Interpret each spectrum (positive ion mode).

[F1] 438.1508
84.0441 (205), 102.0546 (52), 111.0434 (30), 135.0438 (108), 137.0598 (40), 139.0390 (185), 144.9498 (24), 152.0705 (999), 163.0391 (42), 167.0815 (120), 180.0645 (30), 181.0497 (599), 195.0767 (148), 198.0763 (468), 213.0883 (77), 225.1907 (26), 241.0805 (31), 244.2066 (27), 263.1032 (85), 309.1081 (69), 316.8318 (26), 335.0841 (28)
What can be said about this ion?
Composition C19H24N3O9+; not identified further. (p = 0.99). Eluted at 2.2 min.
Peaks: 198.0763 = C9H12NO4+ | 195.0767 = C9H11N2O3+ | 181.0497 = C9H9O4+ | 167.0815 = C8H11N2O2+ | 163.0391 = C9H7O3+ | 152.0705 = C8H10NO2+ | 139.0390 = C7H7O3+ | 135.0438 = C8H7O2+ | 102.0546 = C4H8NO2+ | 84.0441 = C4H6NO+

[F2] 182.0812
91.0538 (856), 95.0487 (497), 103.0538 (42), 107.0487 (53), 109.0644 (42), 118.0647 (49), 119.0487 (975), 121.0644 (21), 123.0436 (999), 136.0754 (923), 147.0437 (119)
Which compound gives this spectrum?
[M+H]+, C9H11NO3, c1(O)ccc(CC(N)C(=O)O)cc1, Tyrosine [level 2]. Eluted at 2.7 min.
Peaks: 147.0437 = C9H7O2+ | 136.0754 = C8H10NO+ tyrosine immonium | 123.0436 = C7H7O2+ | 119.0487 = C8H7O+ | 118.0647 = C8H8N+ | 103.0538 = C8H7+ | 95.0487 = C6H7O+ | 91.0538 = C7H7+ benzyl/tropylium

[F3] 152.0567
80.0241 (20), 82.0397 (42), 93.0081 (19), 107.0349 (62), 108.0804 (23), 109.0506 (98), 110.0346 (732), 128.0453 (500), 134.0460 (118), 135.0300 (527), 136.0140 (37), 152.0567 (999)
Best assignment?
Neutral formula C5H5N5O ([M+H]+); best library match guanine, SMILES N=c1nc(O)c2nc[nH]c2[nH]1. Stereochemistry is not determined. Eluted at 2.7 min.
Peaks: 152.0567 = precursor | 135.0300 = C5H3N4O+ | 134.0460 = C5H4N5+ | 110.0346 = C4H4N3O+ | 109.0506 = C4H5N4+

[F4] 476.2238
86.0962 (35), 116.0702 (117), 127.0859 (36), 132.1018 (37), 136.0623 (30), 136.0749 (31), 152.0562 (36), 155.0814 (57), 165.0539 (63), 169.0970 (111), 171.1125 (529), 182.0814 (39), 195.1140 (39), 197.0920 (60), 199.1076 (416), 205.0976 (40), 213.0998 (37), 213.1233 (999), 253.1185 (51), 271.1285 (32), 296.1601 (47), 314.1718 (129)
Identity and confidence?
C20H34N3O10+; most likely C20H33N3O10 as [M+H]+. No structure assigned. (p = 0.98). Eluted at 2.7 min.
Peaks: 314.1718 = C16H26O6+• | 296.1601 = C14H22N3O4+ | 213.1233 = C10H17N2O3+ | 199.1076 = C9H15N2O3+ | 197.0920 = C9H13N2O3+ | 171.1125 = C8H15N2O2+ | 169.0970 = C8H13N2O2+ | 165.0539 = C9H9O3+ | 155.0814 = C7H11N2O2+ | 116.0702 = C5H10NO2+
Candidates for C20H33N3O10 [M+H]+, with the chance of each: CC(OC1OC(CO)C(O)C(O)C1O)C(N)C(=O)N1CCCC1C(=O)N1CCCC1C(=O)O (in silico): 0.16 | something else: 0.84

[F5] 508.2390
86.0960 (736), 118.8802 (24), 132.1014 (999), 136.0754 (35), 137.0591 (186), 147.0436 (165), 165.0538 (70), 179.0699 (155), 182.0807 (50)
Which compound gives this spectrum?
Level 4: C22H38NO12+. Eluted at 2.7 min.
Peaks: 182.0807 = C9H12NO3+ | 179.0699 = C10H11O3+ | 165.0538 = C9H9O3+ | 147.0436 = C9H7O2+ | 137.0591 = C8H9O2+

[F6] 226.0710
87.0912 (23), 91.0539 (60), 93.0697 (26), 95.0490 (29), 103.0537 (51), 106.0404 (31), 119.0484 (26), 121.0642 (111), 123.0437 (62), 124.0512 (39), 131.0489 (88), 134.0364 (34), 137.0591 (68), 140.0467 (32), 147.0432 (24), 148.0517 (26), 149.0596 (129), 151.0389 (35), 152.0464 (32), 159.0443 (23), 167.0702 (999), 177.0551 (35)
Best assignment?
Best ion formula, uncertain: C10H12NO5+. (p = 0.80). Eluted at 2.8 min.
Peaks: 167.0702 = C9H11O3+ | 149.0596 = C9H9O2+ | 137.0591 = C8H9O2+ | 131.0489 = C9H7O+ | 123.0437 = C7H7O2+ | 121.0642 = C8H9O+ | 103.0537 = C8H7+ | 91.0539 = C7H7+

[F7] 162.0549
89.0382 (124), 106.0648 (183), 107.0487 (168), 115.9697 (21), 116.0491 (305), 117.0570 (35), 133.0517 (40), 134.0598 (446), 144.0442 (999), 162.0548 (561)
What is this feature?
Composition C9H8NO2+; not identified further. (p = 1.00). Eluted at 2.8 min.
Peaks: 162.0548 = precursor | 144.0442 = C9H6NO+ | 134.0598 = C8H8NO+ | 116.0491 = C8H6N+ | 107.0487 = C7H7O+ | 106.0648 = C7H8N+ | 89.0382 = C7H5+

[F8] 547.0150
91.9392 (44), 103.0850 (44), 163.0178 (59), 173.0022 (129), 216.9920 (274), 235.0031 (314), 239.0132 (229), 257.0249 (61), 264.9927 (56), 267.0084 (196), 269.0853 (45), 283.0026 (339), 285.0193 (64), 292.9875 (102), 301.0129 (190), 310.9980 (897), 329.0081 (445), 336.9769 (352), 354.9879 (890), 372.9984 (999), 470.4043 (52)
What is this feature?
No confident match or formula. Eluted at 2.9 min.

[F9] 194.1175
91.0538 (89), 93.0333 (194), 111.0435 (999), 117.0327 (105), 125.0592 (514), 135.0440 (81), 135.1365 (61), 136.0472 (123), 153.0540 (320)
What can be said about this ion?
Composition C11H16NO2+; not identified further. (p = 0.99). Eluted at 3.0 min.
Peaks: 135.0440 = C8H7O2+ | 125.0592 = C7H9O2+ | 117.0327 = C8H5O+ | 111.0435 = C6H7O2+ | 93.0333 = C6H5O+ | 91.0538 = C7H7+

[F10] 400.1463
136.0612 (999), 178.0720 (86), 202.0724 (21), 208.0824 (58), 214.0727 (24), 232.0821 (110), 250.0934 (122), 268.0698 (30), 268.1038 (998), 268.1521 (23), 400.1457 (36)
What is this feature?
C15H22N5O8+; most likely C15H21N5O8 as [M+H]+. No structure assigned. (p = 0.99). Eluted at 3.1 min.
Peaks: 400.1457 = precursor | 268.1038 = C10H14N5O4+ | 250.0934 = C10H12N5O3+ | 232.0821 = C10H10N5O2+ | 208.0824 = C8H10N5O2+ | 178.0720 = C7H8N5O+ | 136.0612 = C5H6N5+
Candidates for C15H21N5O8 [M+H]+, with the chance of each: OCC1OC(Nc2ncnc3c2ncn3C2OC(CO)C(O)C2O)C(O)C1O: 0.15 | Nc1ncnc2c1ncn2C1OC(COC2OC(CO)C(O)C2O)C(O)C1O: 0.04 | something else: 0.81

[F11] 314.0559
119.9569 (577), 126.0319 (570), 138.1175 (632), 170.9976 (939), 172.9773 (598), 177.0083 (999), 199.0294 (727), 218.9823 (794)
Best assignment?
Not annotated. Eluted at 3.1 min.

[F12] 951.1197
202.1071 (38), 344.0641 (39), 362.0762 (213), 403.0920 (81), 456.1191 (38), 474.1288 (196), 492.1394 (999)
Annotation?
Not annotated. Eluted at 3.1 min.

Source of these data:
Organism: Sorghum bicolor
MS platform: Orbitrap Fusion
Preparation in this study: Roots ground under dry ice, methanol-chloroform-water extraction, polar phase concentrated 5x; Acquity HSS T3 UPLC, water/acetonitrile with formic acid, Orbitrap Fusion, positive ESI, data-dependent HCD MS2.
Sample metadata: method: HSS T3 reversed-phase LC, positive ESI, Orbitrap Fusion; strain: accession PI29; material: root
Dataset: Sorghum Root Metabolomics
Accession: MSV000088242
